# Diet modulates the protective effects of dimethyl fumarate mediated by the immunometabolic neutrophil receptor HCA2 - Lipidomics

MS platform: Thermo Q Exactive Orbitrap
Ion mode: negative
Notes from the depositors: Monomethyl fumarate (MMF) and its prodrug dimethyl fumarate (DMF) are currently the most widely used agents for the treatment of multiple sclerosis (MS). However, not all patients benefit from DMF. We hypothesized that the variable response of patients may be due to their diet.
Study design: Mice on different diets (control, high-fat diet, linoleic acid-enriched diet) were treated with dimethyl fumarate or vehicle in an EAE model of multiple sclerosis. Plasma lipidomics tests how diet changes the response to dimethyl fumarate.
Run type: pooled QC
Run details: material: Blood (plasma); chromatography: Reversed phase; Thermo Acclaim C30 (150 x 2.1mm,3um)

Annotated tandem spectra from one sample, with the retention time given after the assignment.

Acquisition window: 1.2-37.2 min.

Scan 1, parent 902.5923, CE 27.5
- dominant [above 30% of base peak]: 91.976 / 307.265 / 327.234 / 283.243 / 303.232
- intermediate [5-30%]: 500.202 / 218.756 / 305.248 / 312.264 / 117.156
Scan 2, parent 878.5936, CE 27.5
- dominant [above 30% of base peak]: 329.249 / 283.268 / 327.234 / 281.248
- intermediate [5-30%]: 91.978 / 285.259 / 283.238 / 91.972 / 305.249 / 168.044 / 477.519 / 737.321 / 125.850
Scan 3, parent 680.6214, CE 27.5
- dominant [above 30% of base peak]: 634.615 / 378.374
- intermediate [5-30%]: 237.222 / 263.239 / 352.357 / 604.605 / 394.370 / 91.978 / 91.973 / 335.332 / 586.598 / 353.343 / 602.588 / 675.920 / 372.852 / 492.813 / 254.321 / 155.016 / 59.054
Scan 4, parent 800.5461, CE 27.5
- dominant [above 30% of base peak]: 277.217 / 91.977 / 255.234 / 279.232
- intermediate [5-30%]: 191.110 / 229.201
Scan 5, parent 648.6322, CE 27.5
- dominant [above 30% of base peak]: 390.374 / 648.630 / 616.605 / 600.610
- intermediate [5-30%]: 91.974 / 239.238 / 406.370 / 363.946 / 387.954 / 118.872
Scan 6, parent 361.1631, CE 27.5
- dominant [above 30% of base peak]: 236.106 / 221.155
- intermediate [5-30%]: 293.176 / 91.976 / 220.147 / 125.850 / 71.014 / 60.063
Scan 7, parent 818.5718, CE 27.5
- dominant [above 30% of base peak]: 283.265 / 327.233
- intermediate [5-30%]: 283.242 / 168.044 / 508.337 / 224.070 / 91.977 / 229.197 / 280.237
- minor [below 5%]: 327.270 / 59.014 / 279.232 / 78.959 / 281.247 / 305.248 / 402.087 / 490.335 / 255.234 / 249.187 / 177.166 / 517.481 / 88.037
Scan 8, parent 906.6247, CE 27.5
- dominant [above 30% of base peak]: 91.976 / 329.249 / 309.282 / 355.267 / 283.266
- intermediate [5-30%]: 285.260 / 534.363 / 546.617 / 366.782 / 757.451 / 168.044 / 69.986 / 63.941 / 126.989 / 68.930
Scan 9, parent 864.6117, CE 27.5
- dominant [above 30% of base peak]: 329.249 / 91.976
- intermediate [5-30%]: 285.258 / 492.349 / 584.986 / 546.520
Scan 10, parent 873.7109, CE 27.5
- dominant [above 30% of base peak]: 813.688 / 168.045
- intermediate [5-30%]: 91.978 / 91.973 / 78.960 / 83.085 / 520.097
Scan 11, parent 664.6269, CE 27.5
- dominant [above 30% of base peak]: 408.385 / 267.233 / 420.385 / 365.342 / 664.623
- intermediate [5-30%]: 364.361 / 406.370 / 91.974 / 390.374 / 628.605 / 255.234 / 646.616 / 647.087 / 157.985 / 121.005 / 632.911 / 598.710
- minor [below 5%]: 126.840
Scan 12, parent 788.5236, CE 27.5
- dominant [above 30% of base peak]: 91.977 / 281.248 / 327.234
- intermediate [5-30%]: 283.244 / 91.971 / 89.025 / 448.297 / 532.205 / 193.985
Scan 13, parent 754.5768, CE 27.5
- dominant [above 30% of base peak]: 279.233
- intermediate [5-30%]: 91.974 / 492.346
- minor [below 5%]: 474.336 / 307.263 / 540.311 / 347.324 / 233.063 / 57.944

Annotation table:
1 (902.5923): [M+HCOO]- of PC 42:8, C50H84NO8P. Elutes at 8.81 min.
Assigned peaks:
283.243 C21H31-
303.232 C20H31O2-
305.248 C20H33O2-
307.265 C20H35O2-
2 (878.5936): Ion C49H85NO10P-, likely [M+HCOO]- of C48H84NO8P; structure open. Elutes at 10.07 min.
Assigned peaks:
168.044 C4H11NO4P-
281.248 C18H33O2-
285.259 C21H33-
305.249 C20H33O2-
329.249 C22H33O2-
3 (680.6214): Ion formula C42H82NO5-; adduct and structure open. Elutes at 17.41 min.
Assigned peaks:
237.222 C16H29O-
263.239 C18H31O-
335.332 C23H43O-
352.357 C23H46NO-
353.343 C23H45O2-
378.374 C25H48NO-
394.370 C25H48NO2-
586.598 C40H76NO-
602.588 C40H76NO2-
604.605 C40H78NO2-
634.615 C41H80NO3-
4 (800.5461): Ion formula C43H79NO10P-; adduct and structure open. Likely class: Glycerophospholipids. Elutes at 8.82 min.
Assigned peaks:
255.234 C16H31O2-
277.217 C18H29O2-
279.232 C18H31O2-
5 (648.6322): Ion C42H82NO3-, likely [M-H]- of C42H83NO3; structure open. Elutes at 17.04 min.
Assigned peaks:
239.238 C16H31O-
390.374 C26H48NO-
406.370 C26H48NO2-
600.610 C41H78NO-
616.605 C41H78NO2-
648.630 C42H82NO3- (precursor)
6 (361.1631): Ion C18H26NaO6-, likely [M-H+HCOONa]- of C17H26O4; structure open. Another ion of the same compound would help confirm this. Elutes at 12.94 min.
Assigned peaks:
71.014 C3H3O2-
221.155 C14H21O2-
7 (818.5718): Ion C47H81NO8P-, likely [M-H]- of C47H82NO8P; structure open. Elutes at 10.46 min.
Assigned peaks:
59.014 C2H3O2-
78.959 O3P-
168.044 C4H11NO4P-
224.070 C7H15NO5P-
229.197 C17H25-
279.232 C18H31O2-
283.265 C18H35O2-
327.270 C23H35O-
Chance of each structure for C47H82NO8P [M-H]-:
CCC=CCC=CCC=CCC=CCC=CCC=CCCC(=O)OC(COC(=O)CCCCCCCCCCCCCCCCC)COP(=O)(O)OCCN(C)C: 0.30
CCC=CCC=CCC=CCC=CCC=CCC=CCCC(=O)OCC(COP(=O)(O)OCCN(C)C)OC(=O)CCCCCCCCCCCCCCCCC: 0.18
none of these: 0.52
8 (906.6247): [M+HCOO]- of PC 42:6, C50H88NO8P. Elutes at 11.72 min.
Assigned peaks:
126.989 CH3O7-
168.044 C4H11NO4P-
283.266 C18H35O2-
285.260 C21H33-
309.282 C20H37O2-
329.249 C22H33O2-
355.267 C24H35O2-
9 (864.6117): Ion formula C49H87NO9P-; adduct and structure open. Elutes at 10.98 min.
Assigned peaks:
285.258 C21H33-
329.249 C22H33O2-
492.349 C25H51NO6P-
10 (873.7109): [M+HCOO]- of SM 43:1;O2, C48H97N2O6P (rule-based lipid annotation). Sum composition; the individual chains are not resolved. Elutes at 17.51 min.
Assigned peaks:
78.960 O3P-
168.045 C4H11NO4P-
813.688 C47H94N2O6P-
11 (664.6269): Ion formula C42H82NO4-; adduct and structure open. Elutes at 15.76 min.
Assigned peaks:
255.234 C16H31O2-
267.233 C17H31O2-
364.361 C24H46NO-
365.342 C24H45O2-
390.374 C26H48NO-
406.370 C26H48NO2-
408.385 C26H50NO2-
420.385 C27H50NO2-
628.605 C42H78NO2-
646.616 C42H80NO3-
664.623 C42H82NO4- (precursor)
12 (788.5236): Ion C45H75NO8P-, likely [M-H]- of C45H76NO8P; structure open. Elutes at 9.05 min.
Assigned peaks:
89.025 C3H5O3-
281.248 C18H33O2-
283.244 C21H31-
13 (754.5768): Ion C43H81NO7P-, likely [M-H]- of C43H82NO7P; structure open. Elutes at 15.19 min.
Assigned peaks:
279.233 C18H31O2-
492.346 C25H51NO6P-
